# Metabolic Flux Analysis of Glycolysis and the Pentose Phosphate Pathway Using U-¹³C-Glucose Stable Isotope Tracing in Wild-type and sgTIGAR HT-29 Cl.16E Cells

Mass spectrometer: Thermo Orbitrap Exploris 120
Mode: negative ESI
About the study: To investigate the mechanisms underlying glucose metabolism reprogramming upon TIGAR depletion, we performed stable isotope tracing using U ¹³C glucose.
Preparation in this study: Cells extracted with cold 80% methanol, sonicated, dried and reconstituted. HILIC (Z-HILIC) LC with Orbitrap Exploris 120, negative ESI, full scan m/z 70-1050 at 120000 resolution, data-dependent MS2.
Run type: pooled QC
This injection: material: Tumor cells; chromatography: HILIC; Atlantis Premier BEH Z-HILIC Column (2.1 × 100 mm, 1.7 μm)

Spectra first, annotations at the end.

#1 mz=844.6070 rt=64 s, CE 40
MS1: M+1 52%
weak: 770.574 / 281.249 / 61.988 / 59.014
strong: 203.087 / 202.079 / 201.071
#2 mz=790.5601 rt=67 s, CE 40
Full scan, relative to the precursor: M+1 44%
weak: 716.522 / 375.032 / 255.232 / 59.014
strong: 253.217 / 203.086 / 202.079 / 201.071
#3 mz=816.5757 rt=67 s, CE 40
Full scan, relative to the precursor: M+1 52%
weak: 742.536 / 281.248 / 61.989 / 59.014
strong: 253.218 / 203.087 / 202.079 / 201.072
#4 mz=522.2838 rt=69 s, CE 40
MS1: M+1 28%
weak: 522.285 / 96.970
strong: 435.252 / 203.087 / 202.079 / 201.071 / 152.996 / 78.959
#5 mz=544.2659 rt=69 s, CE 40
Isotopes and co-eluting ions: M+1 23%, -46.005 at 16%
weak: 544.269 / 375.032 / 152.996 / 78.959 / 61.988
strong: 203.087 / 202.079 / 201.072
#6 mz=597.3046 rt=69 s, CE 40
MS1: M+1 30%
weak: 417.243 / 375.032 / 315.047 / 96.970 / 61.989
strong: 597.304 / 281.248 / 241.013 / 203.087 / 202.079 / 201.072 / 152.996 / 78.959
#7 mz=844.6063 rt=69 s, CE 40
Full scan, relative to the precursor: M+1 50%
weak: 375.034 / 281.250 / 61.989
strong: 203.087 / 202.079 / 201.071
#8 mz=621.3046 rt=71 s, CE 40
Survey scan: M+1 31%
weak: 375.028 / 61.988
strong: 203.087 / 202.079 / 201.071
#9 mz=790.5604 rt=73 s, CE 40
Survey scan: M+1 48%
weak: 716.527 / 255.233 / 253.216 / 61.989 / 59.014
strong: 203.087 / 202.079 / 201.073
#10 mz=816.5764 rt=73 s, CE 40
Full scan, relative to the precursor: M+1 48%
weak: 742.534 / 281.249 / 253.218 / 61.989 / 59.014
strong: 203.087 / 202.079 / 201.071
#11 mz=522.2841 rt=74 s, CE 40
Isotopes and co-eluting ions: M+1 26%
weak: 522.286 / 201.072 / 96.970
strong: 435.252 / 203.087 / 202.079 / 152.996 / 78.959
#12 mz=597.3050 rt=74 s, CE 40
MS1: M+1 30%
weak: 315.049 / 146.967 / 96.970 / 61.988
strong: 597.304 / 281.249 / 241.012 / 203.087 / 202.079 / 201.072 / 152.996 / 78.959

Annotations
1 (844.6070): Lipid PC 36:2 (C44H84NO8P, [M+CH3COO]-); chains and positions are not fixed.
Fragment ions: m/z 59.014 C2H3O2- | m/z 281.249 C18H33O2-
2 (790.5601): Lipid PC 32:1 (C40H78NO8P, [M+CH3COO]-); chains and positions are not fixed. Estimated probability 0.94.
Fragment ions: m/z 59.014 C2H3O2- | m/z 253.217 C16H29O2- | m/z 716.522 C39H75NO8P- (C3H6O2 lost)
3 (816.5757): Ion C44H83NO10P-, likely [M+CH3COO]- of C42H80NO8P; structure open. Class: Glycerophospholipids. Estimated probability 0.94.
Fragment ions: m/z 59.014 C2H3O2- | m/z 253.218 C16H29O2- | m/z 281.248 C18H33O2-
4 (522.2838): Lipid LPS 18:1 (C24H46NO9P, [M-H]-); chains and positions are not fixed. Estimated probability 0.93.
Fragment ions: m/z 78.959 O3P- | m/z 96.970 H2O4P- | m/z 152.996 C3H6O5P- | m/z 435.252 C21H40O7P- (C3H5NO2 lost) | m/z 522.285 C24H45NO9P- precursor
5 (544.2659): Ion formula C24H44NNaO9P-; adduct and structure open. Class: Glycerophospholipids. This ion alone may not settle the call.
Fragment ions: m/z 78.959 O3P- | m/z 544.269 C24H44NNaO9P- precursor
6 (597.3046): [M-H]- of LPI 18:1, C27H51O12P (rule-based lipid annotation).
Fragment ions: m/z 78.959 O3P- | m/z 96.970 H2O4P- | m/z 152.996 C3H6O5P- | m/z 241.013 C6H10O8P- | m/z 281.248 C18H33O2- | m/z 597.304 C27H50O12P- precursor
7 (844.6063): Lipid PC 36:2 (C44H84NO8P, [M+CH3COO]-); chains and positions are not fixed.
8 (621.3046): Ion C29H50O12P-; neutral C29H51O12P, RDBE 5; structure open.
9 (790.5604): Lipid PC 32:1 (C40H78NO8P, [M+CH3COO]-); chains and positions are not fixed.
Fragment ions: m/z 59.014 C2H3O2- | m/z 255.233 C16H31O2-
10 (816.5764): Lipid PC 34:2 (C42H80NO8P, [M+CH3COO]-); chains and positions are not fixed.
Fragment ions: m/z 59.014 C2H3O2- | m/z 253.218 C16H29O2- | m/z 281.249 C18H33O2-
11 (522.2841): Lipid LPS 18:1 (C24H46NO9P, [M-H]-); chains and positions are not fixed.
Fragment ions: m/z 78.959 O3P- | m/z 96.970 H2O4P- | m/z 152.996 C3H6O5P- | m/z 435.252 C21H40O7P- (C3H5NO2 lost) | m/z 522.286 C24H45NO9P- precursor
12 (597.3050): [M-H]- of LPI 18:1, C27H51O12P (rule-based lipid annotation).
Fragment ions: m/z 78.959 O3P- | m/z 96.970 H2O4P- | m/z 152.996 C3H6O5P- | m/z 241.012 C6H10O8P- | m/z 281.249 C18H33O2- | m/z 315.049 C9H16O10P- | m/z 597.304 C27H50O12P- precursor
